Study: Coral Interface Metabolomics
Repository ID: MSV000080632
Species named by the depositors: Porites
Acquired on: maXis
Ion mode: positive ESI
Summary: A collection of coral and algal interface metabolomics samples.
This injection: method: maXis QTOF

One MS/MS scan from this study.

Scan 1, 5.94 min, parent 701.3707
strong (>30%): 383.215 [C28H28F+] 701.370 [precursor]
medium (5-30%): 98.072 157.103 [C9H14FO+] 201.157 211.094 [C7H11N6O2+] 213.170 [C10H21N4O+] 292.228 [C18H30NO2+] 315.235 [C21H30FN+•] 323.161 338.108 [C22H13FN3+] 343.182 344.190 359.220 [C18H27N6O2+] 363.206 365.139 [C23H17N4O+] 377.228 382.206 434.150 [C25H18N6O2+•] 445.111 [C27H14FN4O2+] 455.143 539.323
Formula only (level 4): C41H45FN8O2, [M+H]+.
